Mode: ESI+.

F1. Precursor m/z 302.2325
	144.1021|100.00 (C7H14NO2+)
	190.1075|45.17 (C8H16NO4+)
	302.2328|38.31 (C16H32NO4+ precursor)
	130.0863|37.79 (C6H12NO2+)
	256.2277|23.33 (C15H30NO2+ (CH2O2 lost))
	84.0809|16.15 (C5H10N+)
	126.0914|12.79 (C7H12NO+)
	57.0705|8.92 (C4H9+)
	102.0912|8.70 (C5H12NO+)
	71.0859|8.23 (C5H11+)
	261.1240|4.27
Interpretation: Ion C16H32NO4+, likely [M+H]+ of C16H31NO4; structure open. Class: Carboxylic acids and derivatives. Elutes at 7.7 min.

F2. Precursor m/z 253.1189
	207.1131|100.00 (C11H15N2O2+ (CH2O2 lost))
	86.0966|43.97 (C5H12N+)
	253.1187|10.11 (C12H17N2O4+ precursor)
	140.0342|8.40 (C6H6NO3+)
	151.0506|6.19 (C7H7N2O2+)
	112.0395|3.51
Interpretation: Ion C12H17N2O4+, likely [M+H]+ of C12H16N2O4; structure open. Class: Carboxylic acids and derivatives. Elutes at 8.4 min.
Possible structures for C12H16N2O4 [M+H]+ (probability): 16% CCC(C)C(NC(=O)c1ncccc1O)C(=O)O | 84% not listed

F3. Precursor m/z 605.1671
	107.0493|100.00 (C7H7O+)
	331.0815|51.03 (C17H15O7+)
	207.0290|35.40 (C10H7O5+)
	183.0293|16.89 (C8H7O5+)
	225.0395|16.00 (C10H9O6+)
	165.0186|13.02 (C8H5O4+)
	219.0294|7.93 (C11H7O5+)
	275.0914|6.67 (C15H15O5+)
	331.0442|3.53
	189.0180|3.02
Interpretation: Ion C32H29O12+, likely [M+H]+ of C32H28O12; structure open. Class: Diarylheptanoids. Elutes at 9.0 min.

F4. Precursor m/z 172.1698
	172.1699|100.00 (C10H22NO+ precursor)
	88.0759|19.24 (C4H10NO+ (C6H12 lost))
	101.1155|16.13
	143.1502|11.16
	100.1122|11.01 (C6H14N+ (C4H8O lost))
	102.0916|10.76 (C5H12NO+ (C5H10 lost))
	130.9666|7.37
	148.9774|6.06
	74.0603|5.58 (C3H8NO+ (C7H14 lost))
	57.0704|4.49 (C4H9+)
	89.9403|2.84
	114.1110|2.65
	116.1071|2.59 (C6H14NO+ (C4H8 lost))
	142.1463|2.52
	131.0536|2.44
	72.0811|2.08 (C4H10N+)
	131.0021|1.91
	71.0859|1.86 (C5H11+)
	73.0845|1.82
	84.0448|1.72
	107.9504|1.48
	113.1077|1.25
	100.0763|1.23 (C5H10NO+ (C5H12 lost))
	69.0703|1.22 (C5H9+)
	149.0123|1.11
	151.8299|1.04
	148.0186|1.02
Interpretation: Ion C10H22NO+, likely [M+H]+ of C10H21NO; structure open. Elutes at 9.4 min.
Possible structures for C10H21NO [M+H]+ (probability): 44% Decanamide, CCCCCCCCCC(N)=O | 56% not listed

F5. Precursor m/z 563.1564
	107.0493|100.00 (C7H7O+)
	181.0498|55.22 (C9H9O4+)
	287.0920|48.63 (C16H15O5+)
	139.0393|21.70 (C7H7O3+)
	183.0293|11.65 (C8H7O5+)
	193.0498|5.71 (C10H9O4+)
	275.0920|4.16 (C15H15O5+)
	163.0391|3.27
Interpretation: The ion is C30H27O11+. Elutes at 9.1 min.

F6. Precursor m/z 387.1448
	181.0497|100.00 (C9H9O4+)
	287.0919|92.14 (C16H15O5+)
	107.0493|88.38 (C7H7O+)
	139.0390|49.68 (C7H7O3+)
	221.0814|18.33 (C12H13O4+)
	101.0599|14.23 (C5H9O2+)
	163.0392|12.57 (C9H7O3+)
	193.0493|12.09 (C10H9O4+)
	327.1226|10.04 (C19H19O5+ (C2H4O2 lost))
	269.0818|4.59 (C16H13O4+)
Interpretation: Tentative composition C21H23O7+. Elutes at 8.6 min.

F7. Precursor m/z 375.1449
	107.0493|100.00 (C7H7O+)
	223.0603|19.21 (C11H11O5+)
	181.0496|11.04 (C9H9O4+)
	329.1021|10.11 (C18H17O6+ (C2H6O lost))
	149.0599|3.18
Interpretation: Ion C20H23O7+, likely [M+H]+ of C20H22O7; structure open. Elutes at 9.6 min.

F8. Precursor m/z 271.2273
	271.2275|100.00 (C16H31O3+ precursor)
	95.0856|99.41 (C7H11+)
	81.0701|82.18 (C6H9+)
	69.0704|71.34 (C5H9+)
	97.1014|62.70 (C7H13+)
	109.1014|61.18 (C8H13+)
	83.0857|56.30 (C6H11+)
	57.0704|44.78 (C4H9+)
	71.0495|44.43 (C4H7O+)
	67.0547|41.89 (C5H7+)
	85.0650|41.02 (C5H9O+)
	217.1957|40.94 (C16H25+ (3 H2O lost))
	111.1169|34.62 (C8H15+)
	123.1170|34.40 (C9H15+)
	121.1014|30.44 (C9H13+)
	55.0548|29.22 (C4H7+)
	235.2057|28.66 (C16H27O+ (2 H2O lost))
	161.1328|26.73
	135.1168|25.49 (C10H15+)
	253.2179|22.62
	57.0342|22.03 (C3H5O+)
	207.2119|21.75
	137.1334|21.01 (C10H17+)
	225.2221|20.78
	133.1016|20.32 (C10H13+)
	147.1176|19.46 (C11H15+)
	119.0864|12.61 (C9H11+)
	149.1334|12.44 (C11H17+)
	107.0862|12.21 (C8H11+)
	139.1124|12.15 (C9H15O+)
	165.1274|12.04
	125.1327|10.77
	111.0810|10.72 (C7H11O+)
	93.0699|10.71 (C7H9+)
	151.1487|9.98
	113.0965|9.25 (C7H13O+)
Interpretation: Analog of FA 18:2;O; mass difference -26.0157, -C2H2. Formula C16H30O3, [M+H]+. Suggests C2H2 fewer. The formula is firmer than the structure. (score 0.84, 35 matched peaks). Elutes at 11.1 min.

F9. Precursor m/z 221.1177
	161.0963|100.00 (C11H13O+ (C2H4O2 lost))
	165.0545|57.67 (C9H9O3+ (C4H8 lost))
	221.1176|53.71 (C13H17O3+ precursor)
	179.1073|34.59 (C11H15O2+ (C2H2O lost))
	203.1069|27.76 (C13H15O2+ (H2O lost))
	175.1123|23.84 (C12H15O+ (CH2O2 lost))
	57.0704|23.14 (C4H9+)
	151.0750|10.53 (C9H11O2+ (C4H6O lost))
	137.0601|8.13 (C8H9O2+ (C5H8O lost))
	147.0805|7.71 (C10H11O+ (C3H6O2 lost))
	55.0183|6.67 (C3H3O+)
	149.8895|5.10
Interpretation: Ion C13H17O3+, likely [M+H]+ of C13H16O3; structure open. Elutes at 11.1 min.
Possible structures for C13H16O3 [M+H]+ (probability): 29% CC(=O)C=CC12OC1(C)C=CC(=O)C2(C)C | 5% 7-tert-butyl-1-oxaspiro[4.5]deca-6,9-diene-2,8-dione, CC(C)(C)C1=CC2(C=CC1=O)CCC(=O)O2 | 66% not listed

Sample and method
Mass spectrometer: Q Exactive
Study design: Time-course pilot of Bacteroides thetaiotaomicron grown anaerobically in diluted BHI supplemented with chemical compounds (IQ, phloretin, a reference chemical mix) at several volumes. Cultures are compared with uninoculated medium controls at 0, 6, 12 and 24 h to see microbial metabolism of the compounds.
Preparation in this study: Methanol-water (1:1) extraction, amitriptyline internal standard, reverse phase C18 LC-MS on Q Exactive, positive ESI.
Sample: extract: methanol-water (1:1); run type: medium control; medium: diluted BHI; method: C18 reverse phase, positive ESI, Q Exactive; treatment: phloretin; time: 6 h; setting: anaerobic
Dataset: Bacteroides thetaiotaomicron
Tags: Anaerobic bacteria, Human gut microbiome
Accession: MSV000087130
